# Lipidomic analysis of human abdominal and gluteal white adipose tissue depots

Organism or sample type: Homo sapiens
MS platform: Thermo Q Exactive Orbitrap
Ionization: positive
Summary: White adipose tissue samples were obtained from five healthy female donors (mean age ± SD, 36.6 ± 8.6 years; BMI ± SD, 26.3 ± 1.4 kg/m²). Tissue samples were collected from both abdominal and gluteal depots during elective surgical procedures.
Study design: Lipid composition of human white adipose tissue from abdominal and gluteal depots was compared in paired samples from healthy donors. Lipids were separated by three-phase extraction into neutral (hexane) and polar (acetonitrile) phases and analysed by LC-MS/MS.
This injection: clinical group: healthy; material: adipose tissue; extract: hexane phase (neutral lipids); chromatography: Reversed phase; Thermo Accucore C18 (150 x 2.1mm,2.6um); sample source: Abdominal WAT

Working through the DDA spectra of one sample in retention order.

{"id": 1, "precursor_charge": "1+", "pepmass": 323.2224, "rt_sec": 81, "energy": 27.5, "x": [57.0708, 65.9254, 65.9274, 85.0291, 101.0239, 103.0396, 129.0551, 161.0965, 165.0552, 175.1120, 179.1070, 180.8947, 193.1229, 203.1067, 221.1176, 267.1597, 281.1753, 323.2211], "relInt": [23, 9, 9, 42, 24, 16, 30, 11, 12, 18, 7, 25, 16, 12, 100, 22, 8, 8], "ann": ["C4H9+", "", "", "C4H5O2+", "C4H5O3+", "C4H7O3+", "C6H9O3+ loss of C13H22O", "C11H13O+ loss of C8H18O3", "C9H9O3+ loss of C10H22O", "C12H15O+ loss of C7H16O3", "C11H15O2+ loss of C8H16O2", "", "C12H17O2+ loss of C7H14O2", "", "C13H17O3+ loss of C6H14O", "C15H23O4+ loss of C4H8", "C16H25O4+ loss of C3H6", "precursor"]}
Result: Likely formula C19H30O4 ([M+H]+, ion C19H31O4+). Estimated probability 0.74.

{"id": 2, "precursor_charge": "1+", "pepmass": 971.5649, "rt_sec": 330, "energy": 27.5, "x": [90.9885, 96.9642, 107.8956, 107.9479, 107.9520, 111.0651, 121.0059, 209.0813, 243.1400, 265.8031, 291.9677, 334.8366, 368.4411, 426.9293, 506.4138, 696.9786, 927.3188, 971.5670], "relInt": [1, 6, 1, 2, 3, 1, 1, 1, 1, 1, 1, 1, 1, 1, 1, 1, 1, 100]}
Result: Not annotated.

{"id": 3, "precursor_charge": "1+", "pepmass": 393.2978, "rt_sec": 340, "energy": 27.5, "x": [57.0707, 71.0862, 96.9648, 149.0237, 150.0269, 151.0285, 281.1728, 393.2983], "relInt": [1, 1, 1, 1, 2, 1, 8, 100], "ann": ["C4H9+ (piece *CCCC)", "C5H11+", "", "", "", "", "C14H26NaO4+ loss of C8H16", "precursor"]}
Result: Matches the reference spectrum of Di(2-ethylhexyl) adipate. Formula C22H42O4, ion [M+Na]+, structure CCCCC(CC)COC(=O)CCCCC(=O)OCC(CC)CCCC. Regioisomers cannot be ruled out by MS2. Class: Lipids and lipid-like molecules > Fatty Acyls.

{"id": 4, "precursor_charge": "1+", "pepmass": 416.3739, "rt_sec": 342, "energy": 27.5, "x": [57.0708, 71.0862, 96.9630, 96.9664, 101.0603, 111.0446, 129.0551, 147.0655, 164.9208, 171.1019, 220.9355, 222.8799, 246.8163, 275.7984, 277.1423, 323.7020, 358.1503], "relInt": [15, 14, 42, 24, 15, 26, 100, 55, 17, 19, 19, 13, 11, 11, 13, 13, 12], "ann": ["C4H9+", "C5H11+", "", "", "C5H9O2+", "C6H7O2+", "C6H9O3+", "C6H11O4+", "", "C9H15O3+", "", "", "", "", "", "", ""]}
Result: Likely formula C24H46O4 ([M+NH4]+, ion C24H50NO4+). Likely class: Fatty Acyls. Estimated probability 0.95.
Possible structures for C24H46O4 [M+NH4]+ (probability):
- 1-O-pentadecyl 6-O-propan-2-yl hexanedioate, CCCCCCCCCCCCCCCOC(=O)CCCCC(=O)OC(C)C, p=16%
- bis(2-ethylheptyl) hexanedioate, CCCCCC(CC)COC(=O)CCCCC(=O)OCC(CC)CCCCC (in silico), p=3%
- not listed, p=81%

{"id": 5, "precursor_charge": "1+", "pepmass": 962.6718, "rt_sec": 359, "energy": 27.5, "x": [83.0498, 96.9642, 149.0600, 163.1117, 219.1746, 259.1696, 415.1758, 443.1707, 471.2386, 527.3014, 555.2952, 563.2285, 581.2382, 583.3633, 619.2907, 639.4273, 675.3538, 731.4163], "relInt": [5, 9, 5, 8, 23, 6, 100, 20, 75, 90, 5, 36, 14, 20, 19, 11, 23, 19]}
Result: No confident match or formula.

{"id": 6, "precursor_charge": "1+", "pepmass": 488.3957, "rt_sec": 414, "energy": 27.5, "x": [57.0708, 67.0551, 109.1017, 127.1121, 145.1226, 187.1693, 201.1488, 205.1801, 327.2534], "relInt": [44, 4, 12, 65, 17, 2, 1, 3, 100], "ann": ["C4H9+", "", "C8H13+", "C8H15O+", "C8H17O2+", "", "", "", "C19H35O4+ loss of C8H19NO2"]}
Result: Composition C27H54NO6+; not identified further. Likely class: Glycerolipids. Estimated probability 1.00.

{"id": 7, "precursor_charge": "1+", "pepmass": 647.4234, "rt_sec": 423, "energy": 27.5, "x": [57.0705, 71.9358, 96.9644, 129.0546, 423.1723, 479.2356, 535.2982, 591.3608, 647.4232], "relInt": [4, 3, 2, 1, 6, 32, 100, 88, 55], "ann": ["", "", "", "", "C14H31O14+", "C18H39O14+ loss of C12H24", "C22H47O14+ loss of C8H16", "C26H55O14+ loss of C4H8", "precursor"]}
Result: Ion C30H63O14+; neutral C30H62O14, RDBE 0; structure open.

{"id": 8, "precursor_charge": "1+", "pepmass": 492.4057, "rt_sec": 435, "energy": 27.5, "x": [53.0031, 57.0708, 71.0863, 83.0861, 85.1019, 89.0603, 90.9774, 96.9652, 99.1174, 133.0863, 141.1639, 149.0236, 164.9206, 167.0342, 191.0704, 209.0812, 220.9351, 288.9220], "relInt": [3, 55, 95, 2, 100, 4, 2, 3, 12, 1, 6, 44, 2, 5, 5, 4, 3, 3], "ann": ["", "C4H9+", "C5H11+", "", "C6H13+", "", "", "", "C7H15+", "", "C10H21+", "C8H5O3+", "", "C8H7O4+", "C11H11O3+", "C11H13O4+", "", ""]}
Result: Likely formula C30H50O4 ([M+NH4]+, ion C30H54NO4+). Likely class: Benzene and substituted derivatives. Estimated probability 0.93.
Possible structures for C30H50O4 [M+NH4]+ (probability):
- Diundecyl phthalate, CCCCCCCCCCCOC(=O)c1ccccc1C(=O)OCCCCCCCCCCC, p=15%
- bis(9-methyldecyl) benzene-1,2-dicarboxylate, CC(C)CCCCCCCCOC(=O)c1ccccc1C(=O)OCCCCCCCCC(C)C, p=11%
- 1-O-decyl 2-O-dodecyl benzene-1,2-dicarboxylate, CCCCCCCCCCCCOC(=O)c1ccccc1C(=O)OCCCCCCCCCC, p=4%
- not listed, p=70%

{"id": 9, "precursor_charge": "1+", "pepmass": 506.4215, "rt_sec": 457, "energy": 27.5, "x": [57.0708, 60.0565, 60.0817, 71.0863, 80.9485, 85.1018, 87.0447, 89.0603, 96.9642, 99.1174, 107.9672, 133.0862, 135.1171, 149.0236, 164.9208, 167.0344, 209.0811, 216.9232], "relInt": [50, 5, 100, 70, 7, 78, 6, 19, 15, 12, 5, 12, 6, 34, 9, 8, 6, 7], "ann": ["C4H9+", "", "", "C5H11+", "", "C6H13+", "C4H7O2+", "", "", "C7H15+", "", "", "", "C8H5O3+", "", "C8H7O4+", "C11H13O4+", ""]}
Result: Composition C31H56NO4+; not identified further. Estimated probability 0.95.

{"id": 10, "precursor_charge": "1+", "pepmass": 307.1909, "rt_sec": 458, "energy": 27.5, "x": [57.0708, 59.0500, 71.0863, 85.1019, 90.9773, 95.0862, 96.9633, 149.0237, 164.9209, 167.0342, 180.8948, 191.0706, 209.0812, 220.1785, 222.8797, 247.1696, 289.1804, 307.1892], "relInt": [8, 2, 8, 7, 1, 1, 3, 100, 83, 8, 5, 16, 27, 2, 2, 1, 2, 4], "ann": ["C4H9+", "", "C5H11+", "C6H13+", "", "", "", "C8H5O3+ loss of C10H22O", "", "C8H7O4+ loss of C10H20", "", "C11H11O3+ loss of C7H16O", "C11H13O4+ loss of C7H14", "", "", "", "", "precursor"]}
Result: Likely formula C18H26O4 ([M+H]+, ion C18H27O4+). Likely class: Benzene and substituted derivatives. Estimated probability 0.92.

{"id": 11, "precursor_charge": "1+", "pepmass": 554.4805, "rt_sec": 568, "energy": 27.5, "x": [57.0707, 65.8808, 67.0550, 69.0707, 71.0863, 81.0705, 83.0862, 85.1019, 89.0603, 95.0861, 96.9631, 109.1017, 123.1171, 133.0862, 135.1171, 257.2115, 337.2738, 519.4415], "relInt": [13, 40, 15, 13, 20, 33, 16, 13, 22, 31, 15, 22, 14, 12, 20, 100, 77, 35], "ann": ["C4H9+", "", "C5H7+", "C5H9+", "C5H11+", "C6H9+", "C6H11+", "C6H13+", "", "C7H11+", "", "C8H13+", "", "", "", "C15H29O3+", "", "C33H59O4+ loss of H2O + NH3"]}
Result: DG 12:0_18:2, C33H60O5, [M+NH4]+; diacylglycerol by its class-specific fragments.

{"id": 12, "precursor_charge": "1+", "pepmass": 605.4556, "rt_sec": 720, "energy": 27.5, "x": [57.0708, 69.0707, 71.0863, 81.0707, 83.0862, 85.1018, 95.0862, 96.9627, 96.9661, 97.1019, 109.1019, 123.1173, 155.1436, 343.1323, 383.3146, 405.2982, 411.3482, 433.3293], "relInt": [50, 61, 77, 72, 49, 35, 100, 44, 34, 44, 54, 41, 69, 41, 85, 41, 78, 73], "ann": ["C4H9+", "C5H9+", "C5H11+", "C6H9+", "C6H11+", "C6H13+", "C7H11+", "", "", "C7H13+", "C8H13+", "", "C10H19O+", "", "", "", "C25H47O4+ loss of C10H19KO", ""]}
Result: Tentative composition C35H66KO5+.

{"id": 13, "precursor_charge": "1+", "pepmass": 660.5576, "rt_sec": 722, "energy": 27.5, "x": [57.0708, 67.0551, 69.0708, 71.0863, 81.0706, 83.0863, 85.1019, 89.0604, 95.0861, 109.1017, 121.1016, 131.0857, 133.1016, 145.1016, 313.2536, 313.2742, 339.2900, 387.2903], "relInt": [39, 26, 20, 35, 44, 25, 22, 24, 52, 35, 20, 21, 19, 24, 20, 100, 27, 41], "ann": ["C4H9+", "C5H7+", "C5H9+", "C5H11+", "C6H9+", "C6H11+", "C6H13+", "", "C7H11+", "C8H13+", "", "C10H11+", "C10H13+", "C11H13+", "C22H33O+", "C19H37O3+", "C21H39O3+", "C25H39O3+"]}
Result: Tentative composition C41H74NO5+.

{"id": 14, "precursor_charge": "1+", "pepmass": 337.2741, "rt_sec": 735, "energy": 27.5, "x": [55.0551, 57.0344, 67.0551, 69.0707, 81.0706, 83.0862, 93.0705, 95.0861, 97.1018, 107.0860, 109.1017, 121.1015, 123.1172, 133.1016, 135.1171, 137.1327, 147.1171, 337.2740], "relInt": [18, 18, 56, 58, 95, 45, 23, 88, 26, 21, 54, 24, 29, 19, 18, 13, 14, 100], "ann": ["C4H7+", "C3H5O+", "C5H7+", "C5H9+", "C6H9+", "C6H11+", "C7H9+", "C7H11+", "C7H13+", "C8H11+", "C8H13+", "", "", "C10H13+", "", "", "C11H15+ loss of C10H22O3", "precursor"]}
Result: Composition C21H37O3+; not identified further. Estimated probability 1.00.

{"id": 15, "precursor_charge": "1+", "pepmass": 575.5039, "rt_sec": 738, "energy": 27.5, "x": [57.0708, 67.0551, 69.0707, 71.0864, 81.0706, 83.0863, 85.1019, 93.0705, 95.0862, 97.1018, 107.0861, 109.1017, 121.1016, 123.1172, 135.1171, 137.1328, 263.2372, 575.5044], "relInt": [60, 54, 29, 54, 83, 43, 39, 13, 100, 22, 11, 57, 15, 32, 12, 16, 15, 38], "ann": ["C4H9+", "C5H7+", "C5H9+", "C5H11+", "C6H9+", "C6H11+", "C6H13+", "C7H9+", "C7H11+", "C7H13+", "C8H11+", "C8H13+", "", "", "", "", "", "precursor"]}
Result: Likely formula C37H68O5 ([M+H-H2O]+, ion C37H67O4+). Likely class: Glycerolipids. Estimated probability 0.95.

{"id": 16, "precursor_charge": "1+", "pepmass": 652.5527, "rt_sec": 763, "energy": 27.5, "x": [57.0708, 67.0550, 71.0499, 71.0863, 81.0706, 83.0863, 85.1018, 89.0603, 95.0861, 97.1017, 109.1017, 121.1017, 123.1173, 263.2373, 355.2846, 407.3164, 452.4106, 547.4731], "relInt": [22, 30, 48, 27, 50, 18, 18, 26, 51, 17, 37, 17, 26, 19, 91, 100, 31, 46], "ann": ["C4H9+", "C5H7+", "C4H7O+", "C5H11+", "C6H9+", "C6H11+", "C6H13+", "", "C7H11+", "C7H13+", "C8H13+", "", "", "C18H31O+", "", "C25H43O4+", "C28H54NO3+", "C35H63O4+ loss of C4H11NO2"]}
Result: Composition C39H74NO6+; not identified further. Likely class: Glycerolipids. Estimated probability 0.97.

{"id": 17, "precursor_charge": "1+", "pepmass": 666.6039, "rt_sec": 802, "energy": 27.5, "x": [57.0708, 67.0550, 69.0706, 81.0705, 83.0862, 89.0603, 95.0862, 96.9636, 97.1018, 102.1283, 109.1016, 121.1016, 135.1171, 311.2953, 367.2852, 497.2744, 498.2765, 554.3394], "relInt": [32, 33, 31, 36, 49, 33, 50, 73, 30, 67, 34, 27, 58, 100, 59, 40, 41, 34], "ann": ["C4H9+", "C5H7+", "C5H9+", "C6H9+", "C6H11+", "", "C7H11+", "", "C7H13+", "", "C8H13+", "", "", "C20H39O2+", "C22H39O4+", "", "", ""]}
Result: Composition C41H80NO5+; not identified further. Likely class: Glycerolipids. Estimated probability 0.97.

{"id": 18, "precursor_charge": "1+", "pepmass": 643.5279, "rt_sec": 806, "energy": 27.5, "x": [69.0706, 83.0862, 95.0862, 96.9652, 97.1016, 109.1020, 121.1015, 305.2458, 339.2898, 361.2719, 643.5281], "relInt": [1, 1, 1, 1, 1, 1, 1, 2, 10, 5, 100], "ann": ["C5H9+", "C6H11+", "C7H11+", "", "C7H13+", "C8H13+", "", "C18H34NaO2+", "C19H40NaO3+", "C21H38NaO3+", "precursor"]}
Result: Composition C39H72NaO5+; not identified further. Likely class: Glycerolipids. Estimated probability 0.99.

{"id": 19, "precursor_charge": "1+", "pepmass": 628.5524, "rt_sec": 830, "energy": 27.5, "x": [57.0708, 71.0863, 81.0706, 83.0862, 85.1019, 95.0861, 99.0810, 109.1017, 127.1121, 250.2533, 262.2534, 280.2638, 313.2741, 355.2848, 383.3160, 411.3477, 467.4104, 495.4416], "relInt": [25, 27, 13, 9, 12, 19, 19, 16, 11, 10, 100, 15, 10, 26, 32, 14, 15, 21], "ann": ["C4H9+", "C5H11+", "C6H9+", "C6H11+", "C6H13+", "C7H11+", "C6H11O+", "C8H13+", "C8H15O+", "C17H32N+", "C18H32N+", "", "", "C21H39O4+", "C23H43O4+", "C25H47O4+", "C29H55O4+ loss of C8H19NO2", "C31H59O4+ loss of C6H15NO2"]}
Result: Composition C37H74NO6+; not identified further. Likely class: Glycerolipids. Estimated probability 0.92.

{"id": 20, "precursor_charge": "1+", "pepmass": 710.6302, "rt_sec": 888, "energy": 27.5, "x": [57.0707, 67.0551, 71.0863, 81.0706, 83.0864, 85.1018, 95.0861, 96.9627, 96.9661, 97.1018, 109.1018, 121.1017, 135.1172, 371.1641, 411.3120, 437.3275, 439.3708, 577.5190], "relInt": [55, 32, 48, 100, 28, 36, 87, 33, 34, 25, 44, 34, 39, 32, 55, 56, 28, 41], "ann": ["C4H9+", "C5H7+", "C5H11+", "C6H9+", "C6H11+", "C6H13+", "C7H11+", "", "", "C7H13+", "C8H13+", "", "", "", "C24H43O5+", "", "", ""]}
Result: Likely formula C43H80O6 ([M+NH4]+, ion C43H84NO6+). Likely class: Glycerolipids. Estimated probability 0.90.

{"id": 21, "precursor_charge": "1+", "pepmass": 834.7195, "rt_sec": 893, "energy": 27.5, "x": [67.0551, 69.0707, 71.0863, 81.0706, 83.0863, 95.0862, 97.1018, 99.0810, 109.1017, 121.1016, 123.1172, 135.1171, 147.1172, 165.1279, 279.2323, 521.4576, 535.4368, 617.5150], "relInt": [32, 29, 70, 77, 42, 88, 36, 45, 53, 38, 36, 30, 38, 27, 50, 100, 59, 62], "ann": ["C5H7+", "C5H9+", "C5H11+", "C6H9+", "C6H11+", "C7H11+", "C7H13+", "C6H11O+", "C8H13+", "", "", "", "C11H15+", "C11H17O+", "C18H31O2+", "C33H61O4+", "C33H59O5+", "C39H69O5+"]}
Result: Composition C51H96NO7+; not identified further. Likely class: Glycerolipids. Estimated probability 0.90.

{"id": 22, "precursor_charge": "1+", "pepmass": 713.5701, "rt_sec": 921, "energy": 27.5, "x": [57.0708, 67.0551, 71.0863, 81.0706, 83.0863, 95.0862, 99.0810, 109.1017, 123.1172, 409.3318, 411.3477, 431.3140, 433.3298, 435.3478, 457.3298, 575.5045, 597.4864, 713.5701], "relInt": [4, 4, 11, 8, 4, 8, 9, 4, 3, 6, 13, 4, 9, 15, 18, 13, 13, 100], "ann": ["C4H9+", "C5H7+", "C5H11+", "C6H9+", "C6H11+", "C7H11+", "C6H11O+", "C8H13+", "", "", "", "C25H44NaO4+", "C25H46NaO4+", "", "C27H46NaO4+", "", "C37H66NaO4+ loss of C6H12O2", "precursor"]}
Result: Likely formula C43H78O6 ([M+Na]+, ion C43H78NaO6+). Likely class: Glycerolipids. Estimated probability 0.97.

{"id": 23, "precursor_charge": "1+", "pepmass": 644.5967, "rt_sec": 942, "energy": 27.5, "x": [57.0707, 71.0863, 83.0863, 89.0604, 96.9649, 107.0711, 109.1017, 133.0863, 149.1176, 177.1124, 313.2739, 372.1665, 382.9577, 466.0332, 484.9043, 546.0688, 616.8503, 644.5961], "relInt": [2, 1, 1, 6, 5, 1, 1, 6, 1, 1, 1, 1, 1, 1, 1, 1, 1, 100], "ann": ["C4H9+", "C5H11+", "C6H11+", "", "", "C4H11O3+", "C8H13+", "", "", "", "", "", "", "", "", "", "", "precursor"]}
Result: Lipid Cer 40:1;O2 (C40H79NO3, [M+Na]+); chains and positions are not fixed. Another ion of the same compound would help confirm this. Estimated probability 0.91.

{"id": 24, "precursor_charge": "1+", "pepmass": 810.6620, "rt_sec": 950, "energy": 27.5, "x": [57.0708, 67.0550, 69.0707, 71.0863, 79.0549, 81.0706, 83.0862, 85.1018, 93.0705, 95.0861, 97.1018, 107.0861, 109.1017, 135.1171, 465.3949, 523.4731, 537.3947, 537.4528], "relInt": [49, 56, 40, 50, 28, 61, 38, 33, 42, 76, 27, 37, 43, 100, 100, 31, 26, 30], "ann": ["C4H9+", "C5H7+", "C5H9+", "C5H11+", "C6H7+", "C6H9+", "C6H11+", "C6H13+", "C7H9+", "C7H11+", "C7H13+", "C8H11+", "C8H13+", "", "C29H53O4+", "C33H63O4+", "C35H53O4+", "C33H61O5+"]}
Result: Level 3: TG 48:7 | C51H84O6 | [M+NH4]+.

{"id": 25, "precursor_charge": "1+", "pepmass": 713.6418, "rt_sec": 965, "energy": 27.5, "x": [57.0708, 71.0863, 81.0706, 83.0862, 85.1018, 95.0861, 96.0895, 96.9648, 97.1018, 109.1017, 412.3510, 413.3531, 414.3561, 494.4292, 495.4323, 496.4356, 523.4648, 524.4672], "relInt": [75, 64, 71, 51, 51, 100, 45, 34, 41, 68, 45, 46, 36, 42, 91, 79, 52, 66], "ann": ["C4H9+", "C5H11+", "C6H9+", "C6H11+", "C6H13+", "C7H11+", "", "", "C7H13+", "C8H13+", "", "", "", "", "", "", "", ""]}
Result: Composition C42H85N2O6+; not identified further. Another ion of the same compound would help confirm this. Estimated probability 0.95.

{"id": 26, "precursor_charge": "1+", "pepmass": 739.6571, "rt_sec": 973, "energy": 27.5, "x": [57.0708, 67.0551, 69.0707, 71.0863, 81.0706, 82.0739, 83.0862, 85.1019, 95.0861, 96.0895, 109.1017, 110.1050, 440.3825, 441.3854, 442.3885, 520.4453, 521.4484, 522.4515], "relInt": [70, 47, 28, 60, 77, 29, 45, 39, 100, 46, 62, 31, 41, 55, 32, 40, 78, 88], "ann": ["C4H9+", "C5H7+", "C5H9+", "C5H11+", "C6H9+", "", "C6H11+", "C6H13+", "C7H11+", "", "C8H13+", "", "", "", "", "", "C32H59NO4+•", ""]}
Result: Composition C44H87N2O6+; not identified further. Another ion of the same compound would help confirm this. Estimated probability 0.92.

{"id": 27, "precursor_charge": "1+", "pepmass": 791.6912, "rt_sec": 992, "energy": 27.5, "x": [57.0708, 67.0550, 69.0707, 71.0863, 81.0706, 83.0862, 95.0861, 96.0895, 97.1017, 107.0860, 109.1017, 121.1016, 135.1171, 136.1205, 491.4012, 492.4104, 493.4174, 494.4241], "relInt": [42, 61, 42, 32, 100, 49, 92, 36, 32, 34, 63, 49, 62, 44, 39, 34, 42, 45], "ann": ["C4H9+", "C5H7+", "C5H9+", "C5H11+", "C6H9+", "C6H11+", "C7H11+", "", "C7H13+", "C8H11+", "C8H13+", "", "", "", "C30H53NO4+•", "", "", "C30H56NO4+"]}
Result: Composition C48H91N2O6+; not identified further. Another ion of the same compound would help confirm this. Estimated probability 0.91.

{"id": 28, "precursor_charge": "1+", "pepmass": 838.6921, "rt_sec": 1000, "energy": 27.5, "x": [67.0551, 69.0707, 71.0863, 81.0706, 83.0862, 85.1018, 91.0549, 93.0705, 95.0861, 97.1017, 109.1017, 121.1016, 123.1172, 131.0858, 135.1171, 493.4261, 523.4730, 565.4821], "relInt": [43, 36, 46, 77, 48, 30, 23, 26, 100, 30, 60, 39, 31, 22, 33, 97, 22, 23], "ann": ["C5H7+", "C5H9+", "C5H11+", "C6H9+", "C6H11+", "C6H13+", "C7H7+", "C7H9+", "C7H11+", "C7H13+", "C8H13+", "", "", "C10H11+", "", "C31H57O4+", "C33H63O4+", ""]}
Result: [M+NH4]+ of TG 50:7, C53H88O6 (rule-based lipid annotation).

{"id": 29, "precursor_charge": "1+", "pepmass": 817.7037, "rt_sec": 1000, "energy": 27.5, "x": [57.0708, 67.0551, 71.0864, 81.0706, 83.0862, 85.1019, 95.0862, 109.1017, 121.1016, 351.2300, 467.4105, 489.3924, 520.4398, 521.4488, 561.3925, 589.4237, 617.4554, 645.4865], "relInt": [50, 52, 50, 82, 36, 35, 100, 66, 40, 62, 87, 57, 28, 27, 67, 33, 32, 54], "ann": ["C4H9+", "C5H7+", "C5H11+", "C6H9+", "C6H11+", "C6H13+", "C7H11+", "C8H13+", "", "C19H31N2O4+", "C29H55O4+", "C26H53N2O6+", "C32H58NO4+", "", "", "", "", ""]}
Result: Composition C50H93N2O6+; not identified further. Another ion of the same compound would help confirm this. Estimated probability 0.91.
